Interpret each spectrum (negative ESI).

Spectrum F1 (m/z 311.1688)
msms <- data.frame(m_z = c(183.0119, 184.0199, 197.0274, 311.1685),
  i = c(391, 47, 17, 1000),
  ion = c("C8H7O3S-", "C8H8O3S-•", "C9H9O3S-", "precursor"))
Call: C17H27O3S-; most likely C17H28O3S as [M-H]-. No structure assigned. Likely class: Benzene and substituted derivatives. (p = 0.99). Retention time: 10.8 min. Collision energy 35.
Structure candidates for C17H28O3S [M-H]-, most likely first: 4-undecan-3-ylbenzenesulfonic acid, CCCCCCCCC(CC)c1ccc(S(=O)(=O)O)cc1 (13%); 4-undecan-6-ylbenzenesulfonic acid, CCCCCC(CCCCC)c1ccc(S(=O)(=O)O)cc1 (11%); C11-LAS, CCCCCCC(CCCC)c1ccc(S(=O)(=O)O)cc1 (7%); 4-undecan-2-ylbenzenesulfonic acid, CCCCCCCCCC(C)c1ccc(S(=O)(=O)O)cc1 (7%); none of these (62%)

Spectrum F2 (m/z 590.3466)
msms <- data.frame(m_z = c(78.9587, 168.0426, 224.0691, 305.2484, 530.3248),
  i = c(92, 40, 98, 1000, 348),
  ion = c("O3P-", "C4H11NO4P-", "C7H15NO5P-", "C20H33O2-", "C27H49NO7P- loss of C2H4O2"))
Call: Fragments are those of a lysophosphatidylcholine. Mass fits LPC 20:3, C28H52NO7P, as [M+HCOO]-. Retention time: 11.1 min. Collision energy 35.

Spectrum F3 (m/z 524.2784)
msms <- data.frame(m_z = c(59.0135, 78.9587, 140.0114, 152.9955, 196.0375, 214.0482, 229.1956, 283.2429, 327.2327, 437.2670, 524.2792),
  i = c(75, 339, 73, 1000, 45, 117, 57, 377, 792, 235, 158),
  ion = c("C2H3O2-", "O3P-", "C2H7NO4P-", "C3H6O5P-", "C5H11NO5P-", "C5H13NO6P-", "C17H25-", "C21H31-", "C22H31O2-", NA, "precursor"))
Call: lysophosphatidylethanolamine; LPE 22:6; C27H44NO7P; [M-H]-. Retention time: 10.7 min. Collision energy 35.

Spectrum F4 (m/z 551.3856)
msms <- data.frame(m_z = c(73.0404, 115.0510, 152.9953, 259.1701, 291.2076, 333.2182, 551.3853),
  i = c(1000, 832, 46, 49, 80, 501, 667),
  ion = c("C2H5N2O-", "C4H7N2O2-", NA, "C17H23O2-", "C17H27N2O2-", "C19H29N2O3-", "precursor"))
Call: Neutral formula C34H52N2O4 ([M-H]-); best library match Antioxidant 1024, SMILES CC(C)(C)c1cc(CCC(=O)NNC(=O)CCc2cc(C(C)(C)C)c(O)c(C(C)(C)C)c2)cc(C(C)(C)C)c1O. Retention time: 10.8 min. Collision energy 35.

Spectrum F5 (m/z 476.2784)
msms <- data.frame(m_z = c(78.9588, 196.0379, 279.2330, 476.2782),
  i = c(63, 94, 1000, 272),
  ion = c("O3P-", "C5H11NO5P-", "C18H31O2-", "precursor"))
Call: LPE 18:2, C23H44NO7P, [M-H]-; lysophosphatidylethanolamine by its class-specific fragments. Retention time: 10.9 min. Collision energy 35.

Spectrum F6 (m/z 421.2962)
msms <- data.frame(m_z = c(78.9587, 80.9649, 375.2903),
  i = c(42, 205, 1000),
  ion = c(NA, NA, "C24H39O3- loss of CH2O2"))
Call: Ion formula C25H41O5-; adduct and structure open. (p = 0.96). Retention time: 11.2 min. Collision energy 35.

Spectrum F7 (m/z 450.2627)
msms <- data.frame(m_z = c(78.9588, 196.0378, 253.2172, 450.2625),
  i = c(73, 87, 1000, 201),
  ion = c("O3P-", "C5H11NO5P-", "C16H29O2-", "precursor"))
Call: lysophosphatidylethanolamine; LPE 16:1; C21H42NO7P; [M-H]-. Retention time: 10.7 min. Collision energy 35.

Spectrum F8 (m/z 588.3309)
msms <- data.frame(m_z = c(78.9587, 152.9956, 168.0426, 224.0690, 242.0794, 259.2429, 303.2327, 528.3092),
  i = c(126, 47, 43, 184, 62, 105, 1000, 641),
  ion = c("O3P-", "C3H6O5P-", "C4H11NO4P-", "C7H15NO5P-", "C7H17NO6P-", "C19H31-", "C20H31O2-", "C27H47NO7P- loss of C2H4O2"))
Call: lysophosphatidylcholine; LPC 20:4; C28H50NO7P; [M+HCOO]-. Double-bond position and branching are not determined. Retention time: 10.9 min. Collision energy 35.

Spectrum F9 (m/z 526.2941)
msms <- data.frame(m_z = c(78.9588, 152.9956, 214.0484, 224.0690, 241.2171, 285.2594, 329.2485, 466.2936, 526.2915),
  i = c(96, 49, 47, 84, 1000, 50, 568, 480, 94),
  ion = c("O3P-", "C3H6O5P-", "C5H13NO6P-", "C7H15NO5P-", "C15H29O2-", NA, "C22H33O2-", NA, "precursor"))
Call: lysophosphatidylethanolamine; LPE 22:5; C27H46NO7P; [M-H]-. The chain is known only by its carbons and double bonds. Retention time: 10.8 min. Collision energy 35.

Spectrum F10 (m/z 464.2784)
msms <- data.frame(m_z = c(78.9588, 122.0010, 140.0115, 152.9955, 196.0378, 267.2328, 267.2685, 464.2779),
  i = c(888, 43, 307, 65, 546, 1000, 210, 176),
  ion = c("O3P-", "C2H5NO3P-", "C2H7NO4P-", "C3H6O5P-", "C5H11NO5P-", "C17H31O2-", "C18H35O-", "precursor"))
Call: Ion formula C22H43NO7P-; adduct and structure open. (p = 1.00). Retention time: 11.0 min. Collision energy 35.

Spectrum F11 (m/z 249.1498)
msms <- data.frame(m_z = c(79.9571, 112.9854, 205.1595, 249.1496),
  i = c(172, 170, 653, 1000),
  ion = c(NA, NA, "C14H21O- loss of CO2", "precursor"))
Call: C15H21O3-; most likely C15H22O3 as [M-H]-. No structure assigned. (p = 0.99). Retention time: 11.0 min. Collision energy 35.
Structure candidates for C15H22O3 [M-H]-, most likely first: 3,5-Di-Tert-Butyl-4-Hydroxybenzoic Acid, CC(C)(C)c1cc(C(=O)O)cc(C(C)(C)C)c1O (24%); 3,5-ditert-butyl-2-hydroxybenzoic acid, CC(C)(C)c1cc(C(=O)O)c(O)c(C(C)(C)C)c1 (6%); none of these (70%)

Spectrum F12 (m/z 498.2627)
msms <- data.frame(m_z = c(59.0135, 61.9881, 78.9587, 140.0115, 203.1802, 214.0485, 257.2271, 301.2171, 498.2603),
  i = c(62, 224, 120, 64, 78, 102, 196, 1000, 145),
  ion = c("C2H3O2-", NA, "O3P-", "C2H7NO4P-", "C15H23-", "C5H13NO6P-", "C19H29-", "C20H29O2-", "precursor"))
Call: [M-H]- of LPE 20:5, C25H42NO7P (rule-based lipid annotation). Retention time: 10.5 min. Collision energy 35.

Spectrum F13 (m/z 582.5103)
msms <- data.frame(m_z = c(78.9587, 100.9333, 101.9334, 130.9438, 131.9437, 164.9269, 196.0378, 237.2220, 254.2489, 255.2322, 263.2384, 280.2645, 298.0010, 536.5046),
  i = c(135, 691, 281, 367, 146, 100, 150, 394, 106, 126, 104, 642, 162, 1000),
  ion = c(NA, NA, NA, NA, NA, NA, NA, "C16H29O-", "C16H32NO-", "C16H31O2-", "C18H31O-", "C18H34NO-", NA, "C34H66NO3- loss of CH2O2"))
Call: Ion formula C35H68NO5-; adduct and structure open. (p = 1.00). Retention time: 11.2 min. Collision energy 35.

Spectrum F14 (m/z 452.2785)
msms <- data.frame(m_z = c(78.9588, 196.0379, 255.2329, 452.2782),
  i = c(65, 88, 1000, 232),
  ion = c("O3P-", "C5H11NO5P-", "C16H31O2-", "precursor"))
Call: Fragments are those of a lysophosphatidylethanolamine. Mass fits LPE 16:0, C21H44NO7P, as [M-H]-. Retention time: 11.1 min. Collision energy 35.

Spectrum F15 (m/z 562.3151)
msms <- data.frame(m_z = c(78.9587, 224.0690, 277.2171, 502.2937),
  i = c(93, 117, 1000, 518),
  ion = c("O3P-", "C7H15NO5P-", "C18H29O2-", "C25H45NO7P- loss of C2H4O2"))
Call: LPC 18:3, C26H48NO7P, [M+HCOO]-; lysophosphatidylcholine by its class-specific fragments. Retention time: 10.6 min. Collision energy 35.

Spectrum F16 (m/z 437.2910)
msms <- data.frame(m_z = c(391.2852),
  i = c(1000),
  ion = c("C24H39O4- loss of CH2O2"))
Call: Ion formula C25H41O6-; adduct and structure open. Likely class: Steroids and steroid derivatives. (p = 1.00). Retention time: 10.6 min. Collision energy 35.

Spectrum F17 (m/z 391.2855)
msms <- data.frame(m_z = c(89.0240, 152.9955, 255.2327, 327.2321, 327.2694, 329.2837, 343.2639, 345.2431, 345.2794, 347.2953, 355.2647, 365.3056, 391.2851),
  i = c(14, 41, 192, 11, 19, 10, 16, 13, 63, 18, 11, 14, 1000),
  ion = c("C3H5O3-", NA, "C16H31O2-", "C22H31O2- loss of C2H8O2", "C23H35O- loss of CH2O2 + H2O", "C23H37O- loss of CH2O3", "C23H35O2- loss of CH4O2", "C22H33O3- loss of C2H6O", "C23H37O2- loss of CH2O2", "C23H39O2- loss of CO2", NA, NA, "precursor"))
Call: Ion formula C24H39O4-; adduct and structure open. (p = 1.00). Retention time: 10.7 min. Collision energy 35.

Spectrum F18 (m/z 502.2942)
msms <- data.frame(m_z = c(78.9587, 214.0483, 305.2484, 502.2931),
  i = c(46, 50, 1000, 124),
  ion = c("O3P-", "C5H13NO6P-", "C20H33O2-", "precursor"))
Call: Fragments are those of a lysophosphatidylethanolamine. Mass fits LPE 20:3, C25H46NO7P, as [M-H]-. Retention time: 11.0 min. Collision energy 35.

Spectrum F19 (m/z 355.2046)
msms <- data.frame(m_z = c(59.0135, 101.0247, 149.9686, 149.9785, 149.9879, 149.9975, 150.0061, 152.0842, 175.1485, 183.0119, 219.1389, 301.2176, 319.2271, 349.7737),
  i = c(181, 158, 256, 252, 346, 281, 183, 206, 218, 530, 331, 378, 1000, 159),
  ion = c("C2H3O2-", "C4H5O3-", NA, NA, NA, NA, NA, "C9H12O2-•", "C13H19-", NA, "C14H19O2-", "C20H29O2- loss of H3ClO", "C20H31O3- loss of HCl", NA))
Call: Ion formula C20H32ClO3-; adduct and structure open. (p = 0.93). Retention time: 10.5 min. Collision energy 35.

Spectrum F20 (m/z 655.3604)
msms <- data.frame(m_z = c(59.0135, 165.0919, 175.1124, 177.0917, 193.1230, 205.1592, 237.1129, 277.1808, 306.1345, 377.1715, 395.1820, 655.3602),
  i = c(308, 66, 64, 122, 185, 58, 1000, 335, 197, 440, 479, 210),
  ion = c("C2H3O2-", "C10H13O2-", "C12H15O-", "C11H13O2-", "C12H17O2-", "C14H21O-", "C13H17O4-", "C17H25O3-", "C16H20NO5-", "C19H25N2O6-", "C19H27N2O7-", "precursor"))
Call: Ion formula C36H51N2O9-; adduct and structure open. (p = 0.91). Retention time: 10.6 min. Collision energy 35.

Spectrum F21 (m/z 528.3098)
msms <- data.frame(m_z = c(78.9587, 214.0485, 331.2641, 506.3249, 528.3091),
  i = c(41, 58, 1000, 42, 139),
  ion = c("O3P-", "C5H13NO6P-", "C22H35O2-", NA, "precursor"))
Call: Lipid: LPE 22:4 (C27H48NO7P, [M-H]-). Retention time: 11.2 min. Collision energy 35.

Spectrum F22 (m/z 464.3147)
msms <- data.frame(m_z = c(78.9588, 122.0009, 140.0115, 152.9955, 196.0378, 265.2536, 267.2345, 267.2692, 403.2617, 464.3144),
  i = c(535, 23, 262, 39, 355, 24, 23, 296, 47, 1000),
  ion = c("O3P-", "C2H5NO3P-", "C2H7NO4P-", "C3H6O5P-", "C5H11NO5P-", "C18H33O-", NA, "C18H35O-", "C21H40O5P- loss of C2H7NO", "precursor"))
Call: Ion formula C23H47NO6P-; adduct and structure open. (p = 1.00). Retention time: 10.9 min. Collision energy 35.

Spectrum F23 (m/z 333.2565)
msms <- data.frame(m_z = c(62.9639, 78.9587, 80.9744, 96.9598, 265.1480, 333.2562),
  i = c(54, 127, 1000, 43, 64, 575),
  ion = c(NA, "O3P-", "H2O3P-", NA, NA, "precursor"))
Call: C18H38O3P-; most likely C18H39O3P as [M-H]-. No structure assigned. (p = 0.94). Retention time: 11.0 min. Collision energy 35.
Structure candidates for C18H39O3P [M-H]-, most likely first: CCCCCCCCCCCCCCCCCCO[PH](=O)O (29%); octadecan-3-yl dihydrogen phosphite, CCCCCCCCCCCCCCCC(CC)OP(O)O (3%); CC(C)CCCCCCCCCCCCCCCOP(O)O (in silico) (3%); none of these (65%)

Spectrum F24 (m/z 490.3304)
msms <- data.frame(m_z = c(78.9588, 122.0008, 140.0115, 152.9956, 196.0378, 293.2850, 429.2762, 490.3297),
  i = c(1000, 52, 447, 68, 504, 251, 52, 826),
  ion = c("O3P-", "C2H5NO3P-", "C2H7NO4P-", "C3H6O5P-", "C5H11NO5P-", "C20H37O-", "C23H42O5P- loss of C2H7NO", "precursor"))
Call: Ion formula C25H49NO6P-; adduct and structure open. (p = 0.99). Retention time: 11.1 min. Collision energy 35.

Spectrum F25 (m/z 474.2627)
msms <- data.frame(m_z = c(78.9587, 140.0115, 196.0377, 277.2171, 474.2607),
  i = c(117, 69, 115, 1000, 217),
  ion = c("O3P-", "C2H7NO4P-", "C5H11NO5P-", "C18H29O2-", "precursor"))
Call: Fragments are those of a lysophosphatidylethanolamine. Mass fits LPE 18:3, C23H42NO7P, as [M-H]-. Retention time: 10.6 min. Collision energy 35.

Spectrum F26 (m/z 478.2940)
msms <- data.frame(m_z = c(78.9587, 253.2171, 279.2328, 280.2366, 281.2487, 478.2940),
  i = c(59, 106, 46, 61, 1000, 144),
  ion = c("O3P-", "C16H29O2-", "C18H31O2-", NA, "C18H33O2-", "precursor"))
Call: Lipid: LPE 18:1 (C23H46NO7P, [M-H]-). Retention time: 10.7 min. Collision energy 35.

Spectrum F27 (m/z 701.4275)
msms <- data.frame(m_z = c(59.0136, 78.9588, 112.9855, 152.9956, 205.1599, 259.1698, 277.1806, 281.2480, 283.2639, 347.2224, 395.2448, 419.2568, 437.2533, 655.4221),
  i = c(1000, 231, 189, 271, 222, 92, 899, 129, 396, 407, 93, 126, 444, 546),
  ion = c("C2H3O2-", NA, NA, NA, "C14H21O-", "C17H23O2-", "C17H25O3-", "C18H33O2-", "C18H35O2-", "C21H31O4-", NA, NA, "C24H37O7-", NA))
Call: Ion formula C40H61O10-; adduct and structure open. (p = 0.97). Retention time: 11.3 min. Collision energy 35.

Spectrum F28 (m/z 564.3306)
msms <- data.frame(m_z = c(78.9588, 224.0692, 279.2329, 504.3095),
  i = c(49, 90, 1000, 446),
  ion = c("O3P-", "C7H15NO5P-", "C18H31O2-", "C25H47NO7P- loss of C2H4O2"))
Call: [M+HCOO]- of LPC 18:2, C26H50NO7P (rule-based lipid annotation). Retention time: 10.9 min. Collision energy 35.

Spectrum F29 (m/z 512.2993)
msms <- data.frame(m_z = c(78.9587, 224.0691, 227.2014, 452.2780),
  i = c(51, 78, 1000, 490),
  ion = c("O3P-", "C7H15NO5P-", "C14H27O2-", "C21H43NO7P- loss of C2H4O2"))
Call: [M+HCOO]- of LPC 14:0, C22H46NO7P (rule-based lipid annotation). Retention time: 10.5 min. Collision energy 35.

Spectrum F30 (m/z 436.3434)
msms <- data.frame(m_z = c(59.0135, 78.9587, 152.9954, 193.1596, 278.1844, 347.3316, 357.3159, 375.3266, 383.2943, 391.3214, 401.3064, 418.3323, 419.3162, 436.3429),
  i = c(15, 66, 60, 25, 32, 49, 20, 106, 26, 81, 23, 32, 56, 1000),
  ion = c("C2H3O2-", NA, NA, "C13H21O-", NA, "C24H43O- loss of C2H3NO3", "C25H41O- loss of CH5NO3", "C25H43O2- loss of CH3NO2", "C26H39O2- loss of 2 H2O + NH3", "C25H43O3- loss of CH3NO", NA, "C26H44NO3- loss of H2O", "C26H43O4- loss of NH3", "precursor"))
Call: Ion formula C26H46NO4-; adduct and structure open. (p = 0.95). Retention time: 10.8 min. Collision energy 35.

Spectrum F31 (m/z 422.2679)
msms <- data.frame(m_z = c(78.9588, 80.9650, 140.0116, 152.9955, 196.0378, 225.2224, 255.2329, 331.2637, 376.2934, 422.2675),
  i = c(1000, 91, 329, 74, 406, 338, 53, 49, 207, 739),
  ion = c("O3P-", NA, "C2H7NO4P-", "C3H6O5P-", "C5H11NO5P-", "C15H29O-", "C16H31O2-", NA, NA, "precursor"))
Call: Ion formula C20H41NO6P-; adduct and structure open. (p = 1.00). Retention time: 11.1 min. Collision energy 35.

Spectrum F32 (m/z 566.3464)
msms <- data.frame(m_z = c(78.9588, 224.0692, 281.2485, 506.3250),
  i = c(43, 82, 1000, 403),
  ion = c("O3P-", "C7H15NO5P-", "C18H33O2-", "C25H49NO7P- loss of C2H4O2"))
Call: Level 3: LPC 18:1 | C26H52NO7P | [M+HCOO]-. Retention time: 11.2 min. Collision energy 35.

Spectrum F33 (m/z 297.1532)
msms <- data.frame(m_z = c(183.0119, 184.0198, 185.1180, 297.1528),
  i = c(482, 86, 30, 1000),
  ion = c("C8H7O3S-", "C8H8O3S-•", "C10H17O3-", "precursor"))
Call: C16H25O3S-; most likely C16H26O3S as [M-H]-. No structure assigned. Likely class: Benzene and substituted derivatives. (p = 0.99). Retention time: 10.6 min. Collision energy 35.
Structure candidates for C16H26O3S [M-H]-, most likely first: 4-decan-3-ylbenzenesulfonic acid, CCCCCCCC(CC)c1ccc(S(=O)(=O)O)cc1 (19%); 4-decan-2-ylbenzenesulfonic acid, CCCCCCCCC(C)c1ccc(S(=O)(=O)O)cc1 (7%); 4-decylbenzenesulfonic acid, CCCCCCCCCCc1ccc(S(=O)(=O)O)cc1 (5%); 4-decan-5-ylbenzenesulfonic acid, CCCCCC(CCCC)c1ccc(S(=O)(=O)O)cc1 (4%); C10-LAS, CCCCCCC(CCC)c1ccc(S(=O)(=O)O)cc1 (4%); none of these (61%)

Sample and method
Source: Homo sapiens
MS platform: Thermo Fusion Tribrid Orbitrap
Preparation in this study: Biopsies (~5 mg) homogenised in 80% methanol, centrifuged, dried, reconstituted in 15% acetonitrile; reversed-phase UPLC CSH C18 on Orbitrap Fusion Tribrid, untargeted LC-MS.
Material: colon biopsy
Treatment: before FMT-AID
Clinical group: ulcerative colitis
Run details: sample source: Biopsy; factor: Pre-FMT
Study: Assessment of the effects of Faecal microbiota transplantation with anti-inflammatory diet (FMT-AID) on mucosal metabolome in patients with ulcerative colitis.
